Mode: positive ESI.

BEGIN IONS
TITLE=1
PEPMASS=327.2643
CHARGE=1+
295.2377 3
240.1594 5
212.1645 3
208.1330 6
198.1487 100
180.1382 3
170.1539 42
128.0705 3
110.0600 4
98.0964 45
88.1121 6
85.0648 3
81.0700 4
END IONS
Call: C18H35N2O3+; most likely C18H34N2O3 as [M+H]+. No structure assigned. RT = 7.4 min.
Annotated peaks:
  240.1594: C13H22NO3+ loss of C5H13N
  198.1487: C11H20NO2+
  170.1539: C10H20NO+
  110.0600: C6H8NO+
  98.0964: C6H12N+
  88.1121: C5H14N+
  81.0700: C6H9+

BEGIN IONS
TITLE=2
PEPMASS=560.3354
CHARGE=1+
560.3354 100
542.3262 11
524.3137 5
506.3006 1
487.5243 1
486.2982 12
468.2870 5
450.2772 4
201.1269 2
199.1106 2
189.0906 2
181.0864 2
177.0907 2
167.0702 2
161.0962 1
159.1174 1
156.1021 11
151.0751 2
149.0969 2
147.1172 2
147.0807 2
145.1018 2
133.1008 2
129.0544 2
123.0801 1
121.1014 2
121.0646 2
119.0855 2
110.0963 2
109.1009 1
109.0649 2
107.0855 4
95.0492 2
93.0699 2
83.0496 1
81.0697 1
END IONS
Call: Ion C28H51NO8P+; neutral C28H50NO8P, RDBE 5; structure open. RT = 7.8 min.
Annotated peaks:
  560.3354: C28H51NO8P+ (precursor)
  542.3262: C28H49NO7P+ loss of H2O
  524.3137: C28H47NO6P+ loss of 2 H2O
  486.2982: C25H45NO6P+ loss of C3H6O2
  468.2870: C25H43NO5P+ loss of C3H8O3
  450.2772: C25H41NO4P+
  201.1269: C14H17O+
  189.0906: C12H13O2+
  181.0864: C10H13O3+
  177.0907: C11H13O2+
  167.0702: C9H11O3+
  161.0962: C11H13O+
  159.1174: C12H15+
  156.1021: C8H14NO2+
  151.0751: C9H11O2+
  149.0969: C10H13O+
  147.1172: C11H15+
  147.0807: C10H11O+
  145.1018: C11H13+
  133.1008: C10H13+
  129.0544: C6H9O3+
  123.0801: C8H11O+
  121.1014: C9H13+
  121.0646: C8H9O+
  119.0855: C9H11+
  110.0963: C7H12N+
  109.1009: C8H13+
  109.0649: C7H9O+
  107.0855: C8H11+
  95.0492: C6H7O+
  93.0699: C7H9+
  83.0496: C5H7O+
  81.0697: C6H9+

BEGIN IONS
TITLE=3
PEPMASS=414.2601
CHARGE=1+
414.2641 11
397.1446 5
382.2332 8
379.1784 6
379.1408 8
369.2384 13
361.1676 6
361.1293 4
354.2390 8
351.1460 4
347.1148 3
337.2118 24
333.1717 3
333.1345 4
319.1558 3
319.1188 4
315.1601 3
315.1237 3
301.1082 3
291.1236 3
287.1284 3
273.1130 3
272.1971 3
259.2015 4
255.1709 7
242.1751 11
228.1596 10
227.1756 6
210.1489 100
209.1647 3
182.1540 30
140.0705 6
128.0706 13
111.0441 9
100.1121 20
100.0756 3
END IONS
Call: C20H36N3O6+; most likely C20H35N3O6 as [M+H]+. No structure assigned. RT = 5.4 min.
Annotated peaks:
  414.2641: C20H36N3O6+ (precursor)
  382.2332: C19H32N3O5+ loss of CH4O
  369.2384: C19H33N2O5+ loss of CH3NO
  354.2390: C18H32N3O4+ loss of C2H4O2
  337.2118: C18H29N2O4+ loss of C2H7NO2
  255.1709: C13H23N2O3+
  242.1751: C13H24NO3+
  228.1596: C12H22NO3+
  227.1756: C12H23N2O2+
  210.1489: C12H20NO2+
  182.1540: C11H20NO+
  140.0705: C7H10NO2+
  128.0706: C6H10NO2+
  111.0441: C6H7O2+
  100.1121: C6H14N+

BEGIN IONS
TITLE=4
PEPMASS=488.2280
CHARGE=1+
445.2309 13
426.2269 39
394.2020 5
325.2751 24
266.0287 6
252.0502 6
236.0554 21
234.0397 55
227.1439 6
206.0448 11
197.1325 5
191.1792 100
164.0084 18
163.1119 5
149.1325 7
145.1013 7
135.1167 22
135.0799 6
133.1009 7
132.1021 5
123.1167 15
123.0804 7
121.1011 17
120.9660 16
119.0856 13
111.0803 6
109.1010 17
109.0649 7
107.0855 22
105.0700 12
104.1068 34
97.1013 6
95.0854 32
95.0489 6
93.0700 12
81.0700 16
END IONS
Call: Composition C26H34NO8+; not identified further. RT = 10.0 min.
Annotated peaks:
  426.2269: C25H32NO5+ loss of CH2O3
  394.2020: C24H28NO4+ loss of C2H6O4
  266.0287: C11H8NO7+
  252.0502: C11H10NO6+
  236.0554: C11H10NO5+
  234.0397: C11H8NO5+
  227.1439: C16H19O+
  206.0448: C10H8NO4+
  197.1325: C15H17+
  191.1792: C14H23+
  163.1119: C11H15O+
  149.1325: C11H17+
  145.1013: C11H13+
  135.1167: C10H15+
  135.0799: C9H11O+
  133.1009: C10H13+
  132.1021: C6H14NO2+
  123.1167: C9H15+
  123.0804: C8H11O+
  121.1011: C9H13+
  119.0856: C9H11+
  111.0803: C7H11O+
  109.1010: C8H13+
  109.0649: C7H9O+
  107.0855: C8H11+
  105.0700: C8H9+
  104.1068: C5H14NO+
  97.1013: C7H13+
  95.0854: C7H11+
  95.0489: C6H7O+
  93.0700: C7H9+
  81.0700: C6H9+

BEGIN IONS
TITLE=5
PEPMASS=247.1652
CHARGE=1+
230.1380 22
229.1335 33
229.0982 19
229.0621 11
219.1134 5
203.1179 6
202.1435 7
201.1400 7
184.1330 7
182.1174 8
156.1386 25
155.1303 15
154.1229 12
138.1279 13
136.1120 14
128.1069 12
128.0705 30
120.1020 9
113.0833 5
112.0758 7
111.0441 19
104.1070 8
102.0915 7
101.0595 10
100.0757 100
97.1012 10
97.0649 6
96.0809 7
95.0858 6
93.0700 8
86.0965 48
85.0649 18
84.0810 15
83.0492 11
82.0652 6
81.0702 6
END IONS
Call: Composition C11H23N2O4+; not identified further. RT = 2.8 min.
Annotated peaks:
  230.1380: C11H20NO4+ loss of NH3
  202.1435: C10H20NO3+ loss of CH3NO
  184.1330: C10H18NO2+ loss of CH5NO2
  182.1174: C10H16NO2+ loss of CH7NO2
  156.1386: C9H18NO+ loss of C2H5NO3
  154.1229: C9H16NO+ loss of C2H7NO3
  138.1279: C9H16N+
  136.1120: C9H14N+
  128.1069: C7H14NO+
  128.0705: C6H10NO2+
  120.1020: C5H14NO2+
  112.0758: C6H10NO+
  111.0441: C6H7O2+
  104.1070: C5H14NO+
  102.0915: C5H12NO+
  101.0595: C5H9O2+
  100.0757: C5H10NO+
  97.1012: C7H13+
  97.0649: C6H9O+
  96.0809: C6H10N+
  95.0858: C7H11+
  93.0700: C7H9+
  86.0965: C5H12N+
  85.0649: C5H9O+
  84.0810: C5H10N+
  83.0492: C5H7O+
  82.0652: C5H8N+
  81.0702: C6H9+

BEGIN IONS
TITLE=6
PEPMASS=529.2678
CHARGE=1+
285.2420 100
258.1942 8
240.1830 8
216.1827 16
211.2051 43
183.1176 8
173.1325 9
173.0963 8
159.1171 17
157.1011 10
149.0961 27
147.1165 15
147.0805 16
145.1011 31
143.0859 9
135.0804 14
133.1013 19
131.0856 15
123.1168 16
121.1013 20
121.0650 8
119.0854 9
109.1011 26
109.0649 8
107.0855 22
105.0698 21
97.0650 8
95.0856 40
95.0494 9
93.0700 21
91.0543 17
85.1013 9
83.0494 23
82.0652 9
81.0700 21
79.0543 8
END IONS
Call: Composition C23H45O11S+; not identified further. This ion alone may not settle the call. RT = 9.7 min.
Annotated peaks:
  285.2420: C17H33O3+
  211.2051: C14H27O+
  183.1176: C14H15+
  173.1325: C13H17+
  173.0963: C12H13O+
  159.1171: C12H15+
  157.1011: C12H13+
  149.0961: C10H13O+
  147.1165: C11H15+
  147.0805: C10H11O+
  145.1011: C11H13+
  143.0859: C11H11+
  135.0804: C9H11O+
  133.1013: C10H13+
  131.0856: C10H11+
  123.1168: C9H15+
  121.1013: C9H13+
  121.0650: C8H9O+
  119.0854: C9H11+
  109.1011: C8H13+
  109.0649: C7H9O+
  107.0855: C8H11+
  105.0698: C8H9+
  97.0650: C6H9O+
  95.0856: C7H11+
  95.0494: C6H7O+
  93.0700: C7H9+
  91.0543: C7H7+
  85.1013: C6H13+
  83.0494: C5H7O+
  81.0700: C6H9+
  79.0543: C6H7+

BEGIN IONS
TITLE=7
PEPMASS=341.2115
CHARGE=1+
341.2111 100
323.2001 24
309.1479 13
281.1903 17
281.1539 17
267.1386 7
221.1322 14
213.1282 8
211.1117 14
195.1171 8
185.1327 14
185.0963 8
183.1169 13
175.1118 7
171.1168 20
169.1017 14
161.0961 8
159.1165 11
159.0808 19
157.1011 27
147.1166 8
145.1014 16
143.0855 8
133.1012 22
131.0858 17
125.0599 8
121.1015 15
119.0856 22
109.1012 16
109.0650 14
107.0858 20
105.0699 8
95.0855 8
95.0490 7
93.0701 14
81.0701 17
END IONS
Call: Composition C22H29O3+; not identified further. RT = 10.1 min.
Annotated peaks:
  341.2111: C22H29O3+ (precursor)
  323.2001: C22H27O2+ loss of H2O
  281.1903: C20H25O+ loss of C2H4O2
  281.1539: C19H21O2+ loss of C3H8O
  267.1386: C18H19O2+ loss of C4H10O
  221.1322: C17H17+
  213.1282: C15H17O+
  211.1117: C15H15O+
  195.1171: C15H15+
  185.1327: C14H17+
  185.0963: C13H13O+
  183.1169: C14H15+
  175.1118: C12H15O+
  171.1168: C13H15+
  169.1017: C13H13+
  161.0961: C11H13O+
  159.1165: C12H15+
  159.0808: C11H11O+
  157.1011: C12H13+
  147.1166: C11H15+
  145.1014: C11H13+
  143.0855: C11H11+
  133.1012: C10H13+
  131.0858: C10H11+
  125.0599: C7H9O2+
  121.1015: C9H13+
  119.0856: C9H11+
  109.1012: C8H13+
  109.0650: C7H9O+
  107.0858: C8H11+
  105.0699: C8H9+
  95.0855: C7H11+
  95.0490: C6H7O+
  93.0701: C7H9+
  81.0701: C6H9+

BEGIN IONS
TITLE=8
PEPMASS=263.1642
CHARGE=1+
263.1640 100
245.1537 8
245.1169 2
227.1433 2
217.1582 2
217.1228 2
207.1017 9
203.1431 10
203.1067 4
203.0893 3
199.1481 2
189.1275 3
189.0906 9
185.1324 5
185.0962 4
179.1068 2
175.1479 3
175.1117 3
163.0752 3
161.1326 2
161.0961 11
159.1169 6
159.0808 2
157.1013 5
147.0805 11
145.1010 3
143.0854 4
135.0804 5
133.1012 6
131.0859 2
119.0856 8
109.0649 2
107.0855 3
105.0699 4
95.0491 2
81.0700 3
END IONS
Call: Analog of Terrecyclic Acid (C=C1C(=O)CC2C3CCC(C(=O)O)C12CC3(C)C); mass difference +14.0157, +CH2. (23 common, 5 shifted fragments) So [M+H]+ of C16H22O3. Treat the relationship as a lead only. RT = 7.6 min.
Annotated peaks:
  263.1640: C16H23O3+ (precursor)
  245.1537: C16H21O2+ loss of H2O
  227.1433: C16H19O+ loss of 2 H2O
  217.1582: C15H21O+ loss of CH2O2
  207.1017: C12H15O3+ loss of C4H8
  203.1431: C14H19O+ loss of C2H4O2
  199.1481: C15H19+ loss of CH2O2 + H2O
  189.1275: C13H17O+ loss of C3H6O2
  189.0906: C12H13O2+ loss of C4H10O
  185.1324: C14H17+ loss of C2H6O3
  179.1068: C11H15O2+ loss of C5H8O
  175.1479: C13H19+ loss of C3H4O3
  175.1117: C12H15O+ loss of C4H8O2
  161.1326: C12H17+
  161.0961: C11H13O+
  159.1169: C12H15+
  157.1013: C12H13+
  147.0805: C10H11O+
  145.1010: C11H13+
  143.0854: C11H11+
  133.1012: C10H13+
  131.0859: C10H11+
  119.0856: C9H11+
  109.0649: C7H9O+
  107.0855: C8H11+
  105.0699: C8H9+

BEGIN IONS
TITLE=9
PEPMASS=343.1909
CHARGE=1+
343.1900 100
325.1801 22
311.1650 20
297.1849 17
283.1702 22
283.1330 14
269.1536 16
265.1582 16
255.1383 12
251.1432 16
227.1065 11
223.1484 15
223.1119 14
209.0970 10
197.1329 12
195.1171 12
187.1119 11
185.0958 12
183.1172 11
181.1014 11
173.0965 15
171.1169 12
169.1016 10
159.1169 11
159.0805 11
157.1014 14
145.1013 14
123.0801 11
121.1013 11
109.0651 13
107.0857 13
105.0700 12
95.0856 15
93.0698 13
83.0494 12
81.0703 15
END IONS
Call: Composition C21H27O4+; not identified further. RT = 9.7 min.
Annotated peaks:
  343.1900: C21H27O4+ (precursor)
  325.1801: C21H25O3+ loss of H2O
  311.1650: C20H23O3+ loss of CH4O
  297.1849: C20H25O2+ loss of CH2O2
  283.1702: C19H23O2+ loss of C2H4O2
  283.1330: C18H19O3+ loss of C3H8O
  269.1536: C18H21O2+ loss of C3H6O2
  265.1582: C19H21O+ loss of C2H6O3
  255.1383: C17H19O2+ loss of C4H8O2
  251.1432: C18H19O+ loss of C3H8O3
  227.1065: C15H15O2+
  223.1484: C17H19+
  223.1119: C16H15O+
  209.0970: C15H13O+
  197.1329: C15H17+
  195.1171: C15H15+
  187.1119: C13H15O+
  185.0958: C13H13O+
  183.1172: C14H15+
  181.1014: C14H13+
  173.0965: C12H13O+
  171.1169: C13H15+
  169.1016: C13H13+
  159.1169: C12H15+
  159.0805: C11H11O+
  157.1014: C12H13+
  145.1013: C11H13+
  123.0801: C8H11O+
  121.1013: C9H13+
  109.0651: C7H9O+
  107.0857: C8H11+
  105.0700: C8H9+
  95.0856: C7H11+
  93.0698: C7H9+
  83.0494: C5H7O+
  81.0703: C6H9+

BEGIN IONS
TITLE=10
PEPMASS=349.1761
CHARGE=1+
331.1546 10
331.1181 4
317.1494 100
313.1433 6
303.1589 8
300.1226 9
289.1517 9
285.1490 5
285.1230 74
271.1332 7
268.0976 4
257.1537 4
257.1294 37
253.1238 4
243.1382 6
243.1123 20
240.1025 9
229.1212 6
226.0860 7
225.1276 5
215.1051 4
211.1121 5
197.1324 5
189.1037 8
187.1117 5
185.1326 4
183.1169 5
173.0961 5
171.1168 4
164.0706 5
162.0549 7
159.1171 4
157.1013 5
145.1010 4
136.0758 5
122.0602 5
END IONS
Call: C18H25N2O5+; most likely C18H24N2O5 as [M+H]+. No structure assigned. RT = 5.7 min.
Annotated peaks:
  317.1494: C17H21N2O4+ loss of CH4O
  300.1226: C17H18NO4+ loss of CH7NO
  285.1230: C16H17N2O3+ loss of C2H8O2
  271.1332: C17H19O3+ loss of CH6N2O2
  268.0976: C16H14NO3+ loss of C2H11NO2
  257.1537: C17H21O2+ loss of CH4N2O3
  257.1294: C15H17N2O2+ loss of C3H8O3
  243.1382: C16H19O2+
  243.1123: C14H15N2O2+
  240.1025: C15H14NO2+
  225.1276: C16H17O+
  211.1121: C15H15O+
  197.1324: C15H17+
  187.1117: C13H15O+
  185.1326: C14H17+
  183.1169: C14H15+
  173.0961: C12H13O+
  171.1168: C13H15+
  164.0706: C9H10NO2+
  162.0549: C9H8NO2+
  157.1013: C12H13+
  145.1010: C11H13+
  136.0758: C8H10NO+
  122.0602: C7H8NO+

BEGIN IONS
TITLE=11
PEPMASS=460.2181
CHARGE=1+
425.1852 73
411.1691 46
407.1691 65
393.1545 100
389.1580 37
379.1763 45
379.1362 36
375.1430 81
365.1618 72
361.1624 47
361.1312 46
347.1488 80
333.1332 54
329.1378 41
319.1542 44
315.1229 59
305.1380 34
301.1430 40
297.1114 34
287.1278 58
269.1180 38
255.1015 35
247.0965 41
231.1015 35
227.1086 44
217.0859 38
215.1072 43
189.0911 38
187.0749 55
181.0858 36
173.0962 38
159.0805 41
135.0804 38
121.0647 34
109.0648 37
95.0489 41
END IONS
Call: C21H34NO10+; most likely C21H30O10 as [M+NH4]+. No structure assigned. RT = 6.3 min.
Annotated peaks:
  407.1691: C21H27O8+ loss of 2 H2O + NH3
  393.1545: C20H25O8+ loss of CH9NO2
  389.1580: C21H25O7+ loss of H9NO3
  379.1763: C20H27O7+ loss of CH7NO3
  375.1430: C20H23O7+ loss of CH11NO3
  347.1488: C19H23O6+
  333.1332: C18H21O6+
  329.1378: C19H21O5+
  319.1542: C18H23O5+
  315.1229: C18H19O5+
  301.1430: C18H21O4+
  297.1114: C18H17O4+
  247.0965: C14H15O4+
  231.1015: C14H15O3+
  217.0859: C13H13O3+
  215.1072: C14H15O2+
  189.0911: C12H13O2+
  187.0749: C12H11O2+
  181.0858: C10H13O3+
  173.0962: C12H13O+
  159.0805: C11H11O+
  135.0804: C9H11O+
  121.0647: C8H9O+
  109.0648: C7H9O+
  95.0489: C6H7O+

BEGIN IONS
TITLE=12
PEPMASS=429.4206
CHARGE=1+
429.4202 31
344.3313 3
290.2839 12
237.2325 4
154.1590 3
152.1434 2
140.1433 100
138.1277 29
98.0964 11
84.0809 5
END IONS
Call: C29H53N2+; most likely C29H52N2 as [M+H]+. No structure assigned. RT = 8.0 min.
Ranked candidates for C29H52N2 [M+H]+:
  CC(C)=CCNCCCCN(CC=C(C)C)CC1C(C)=CCC2C(C)(C)CCCC12C, p=0.43
  not listed, p=0.57
Annotated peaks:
  429.4202: C29H53N2+ (precursor)
  290.2839: C20H36N+
  237.2325: C15H29N2+
  140.1433: C9H18N+
  138.1277: C9H16N+
  98.0964: C6H12N+
  84.0809: C5H10N+

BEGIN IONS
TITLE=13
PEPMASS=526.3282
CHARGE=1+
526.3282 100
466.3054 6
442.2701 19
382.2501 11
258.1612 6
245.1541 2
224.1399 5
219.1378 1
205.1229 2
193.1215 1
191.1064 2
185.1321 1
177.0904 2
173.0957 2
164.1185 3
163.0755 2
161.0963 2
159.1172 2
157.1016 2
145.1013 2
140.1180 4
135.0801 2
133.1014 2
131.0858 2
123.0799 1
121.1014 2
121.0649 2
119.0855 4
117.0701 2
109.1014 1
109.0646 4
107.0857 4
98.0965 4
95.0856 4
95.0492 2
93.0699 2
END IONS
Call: Composition C30H44N3O5+; not identified further. RT = 9.4 min.
Annotated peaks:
  526.3282: C30H44N3O5+ (precursor)
  466.3054: C28H40N3O3+ loss of C2H4O2
  442.2701: C25H36N3O4+ loss of C5H8O
  382.2501: C23H32N3O2+
  245.1541: C16H21O2+
  224.1399: C11H18N3O2+
  219.1378: C14H19O2+
  205.1229: C13H17O2+
  191.1064: C12H15O2+
  185.1321: C14H17+
  177.0904: C11H13O2+
  173.0957: C12H13O+
  164.1185: C9H14N3+
  163.0755: C10H11O2+
  161.0963: C11H13O+
  159.1172: C12H15+
  157.1016: C12H13+
  145.1013: C11H13+
  140.1180: C7H14N3+
  135.0801: C9H11O+
  133.1014: C10H13+
  131.0858: C10H11+
  123.0799: C8H11O+
  121.1014: C9H13+
  121.0649: C8H9O+
  119.0855: C9H11+
  117.0701: C9H9+
  109.1014: C8H13+
  109.0646: C7H9O+
  107.0857: C8H11+
  98.0965: C6H12N+
  95.0856: C7H11+
  95.0492: C6H7O+
  93.0699: C7H9+

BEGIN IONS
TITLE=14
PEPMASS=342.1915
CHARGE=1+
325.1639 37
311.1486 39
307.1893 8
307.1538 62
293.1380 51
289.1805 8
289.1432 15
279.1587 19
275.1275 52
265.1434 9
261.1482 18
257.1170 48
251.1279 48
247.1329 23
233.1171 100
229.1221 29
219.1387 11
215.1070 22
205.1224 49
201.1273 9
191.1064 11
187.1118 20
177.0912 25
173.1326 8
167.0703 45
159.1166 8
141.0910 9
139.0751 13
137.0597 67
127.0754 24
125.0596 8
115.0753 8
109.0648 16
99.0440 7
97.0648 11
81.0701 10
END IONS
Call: C17H28NO6+; most likely C17H24O6 as [M+NH4]+. No structure assigned. RT = 7.8 min.
Annotated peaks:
  325.1639: C17H25O6+ loss of NH3
  311.1486: C16H23O6+ loss of CH5N
  307.1538: C17H23O5+ loss of H2O + NH3
  293.1380: C16H21O5+ loss of CH7NO
  289.1432: C17H21O4+ loss of 2 H2O + NH3
  279.1587: C16H23O4+ loss of CH5NO2
  275.1275: C16H19O4+ loss of CH9NO2
  265.1434: C15H21O4+ loss of C2H7NO2
  261.1482: C16H21O3+ loss of CH7NO3
  257.1170: C16H17O3+ loss of CH11NO3
  251.1279: C14H19O4+ loss of C3H9NO2
  247.1329: C15H19O3+ loss of C2H9NO3
  233.1171: C14H17O3+
  229.1221: C15H17O2+
  219.1387: C14H19O2+
  215.1070: C14H15O2+
  205.1224: C13H17O2+
  201.1273: C14H17O+
  191.1064: C12H15O2+
  187.1118: C13H15O+
  177.0912: C11H13O2+
  173.1326: C13H17+
  167.0703: C9H11O3+
  159.1166: C12H15+
  141.0910: C8H13O2+
  139.0751: C8H11O2+
  137.0597: C8H9O2+
  127.0754: C7H11O2+
  125.0596: C7H9O2+
  115.0753: C6H11O2+
  109.0648: C7H9O+
  99.0440: C5H7O2+
  97.0648: C6H9O+
  81.0701: C6H9+

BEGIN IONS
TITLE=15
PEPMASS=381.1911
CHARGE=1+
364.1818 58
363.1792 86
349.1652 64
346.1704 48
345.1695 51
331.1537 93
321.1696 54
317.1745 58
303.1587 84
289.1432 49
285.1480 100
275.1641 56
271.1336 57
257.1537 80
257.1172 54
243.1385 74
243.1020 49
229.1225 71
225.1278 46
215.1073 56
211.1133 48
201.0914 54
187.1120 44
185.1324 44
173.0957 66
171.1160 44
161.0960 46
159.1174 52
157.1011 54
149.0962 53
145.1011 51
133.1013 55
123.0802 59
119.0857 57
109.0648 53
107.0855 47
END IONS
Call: Unassigned. RT = 7.4 min

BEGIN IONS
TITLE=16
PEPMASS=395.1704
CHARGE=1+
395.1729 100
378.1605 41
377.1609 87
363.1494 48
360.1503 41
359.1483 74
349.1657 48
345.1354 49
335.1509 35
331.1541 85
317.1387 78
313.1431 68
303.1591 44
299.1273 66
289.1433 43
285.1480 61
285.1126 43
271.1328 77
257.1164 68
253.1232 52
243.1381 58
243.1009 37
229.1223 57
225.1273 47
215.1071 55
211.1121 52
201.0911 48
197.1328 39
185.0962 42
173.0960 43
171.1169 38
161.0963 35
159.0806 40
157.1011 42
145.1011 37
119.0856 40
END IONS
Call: No confident match or formula. RT = 5.8 min

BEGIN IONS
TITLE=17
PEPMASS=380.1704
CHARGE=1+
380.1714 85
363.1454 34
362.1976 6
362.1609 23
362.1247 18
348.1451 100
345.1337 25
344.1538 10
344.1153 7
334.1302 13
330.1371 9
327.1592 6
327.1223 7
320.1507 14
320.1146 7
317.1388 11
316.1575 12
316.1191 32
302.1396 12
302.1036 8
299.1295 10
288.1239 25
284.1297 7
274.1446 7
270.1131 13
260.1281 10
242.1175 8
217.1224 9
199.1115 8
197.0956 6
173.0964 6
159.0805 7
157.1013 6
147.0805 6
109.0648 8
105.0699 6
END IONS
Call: Composition C19H26NO7+; not identified further. RT = 4.3 min.
Annotated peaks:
  380.1714: C19H26NO7+ (precursor)
  363.1454: C19H23O7+ loss of NH3
  362.1609: C19H24NO6+ loss of H2O
  348.1451: C18H22NO6+ loss of CH4O
  345.1337: C19H21O6+ loss of H2O + NH3
  334.1302: C17H20NO6+ loss of C2H6O
  327.1223: C19H19O5+ loss of 2 H2O + NH3
  320.1507: C17H22NO5+ loss of C2H4O2
  317.1388: C18H21O5+ loss of CH5NO2
  316.1191: C17H18NO5+ loss of C2H8O2
  302.1396: C17H20NO4+ loss of C2H6O3
  302.1036: C16H16NO5+ loss of C3H10O2
  288.1239: C16H18NO4+ loss of C3H8O3
  274.1446: C16H20NO3+
  270.1131: C16H16NO3+
  260.1281: C15H18NO3+
  242.1175: C15H16NO2+
  217.1224: C14H17O2+
  199.1115: C14H15O+
  197.0956: C14H13O+
  173.0964: C12H13O+
  159.0805: C11H11O+
  157.1013: C12H13+
  147.0805: C10H11O+
  109.0648: C7H9O+
  105.0699: C8H9+

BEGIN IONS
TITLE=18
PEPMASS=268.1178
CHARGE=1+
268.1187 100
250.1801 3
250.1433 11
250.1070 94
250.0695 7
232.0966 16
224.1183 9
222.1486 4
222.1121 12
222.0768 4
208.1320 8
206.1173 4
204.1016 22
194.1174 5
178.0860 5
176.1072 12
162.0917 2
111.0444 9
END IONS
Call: C13H18NO5+; most likely C13H17NO5 as [M+H]+. No structure assigned. RT = 1.8 min.
Annotated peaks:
  268.1187: C13H18NO5+ (precursor)
  250.1070: C13H16NO4+ loss of H2O
  232.0966: C13H14NO3+ loss of 2 H2O
  222.1121: C12H16NO3+ loss of CH2O2
  222.0768: C11H12NO4+ loss of C2H6O
  204.1016: C12H14NO2+ loss of CH2O2 + H2O
  194.1174: C11H16NO2+ loss of C2H2O3
  178.0860: C10H12NO2+ loss of C3H6O3
  176.1072: C11H14NO+ loss of C2H4O4
  111.0444: C6H7O2+

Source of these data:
Source given for the study: environmental samples
Mass spectrometer: Q Exactive
Study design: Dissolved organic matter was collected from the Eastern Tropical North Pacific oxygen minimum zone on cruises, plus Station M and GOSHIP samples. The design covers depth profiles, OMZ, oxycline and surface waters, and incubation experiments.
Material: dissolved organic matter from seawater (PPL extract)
Extract: solid phase extraction (PPL), methanol
Method: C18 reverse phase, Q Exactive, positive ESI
Data set: Lab ETNP 2017 and 2018
Repository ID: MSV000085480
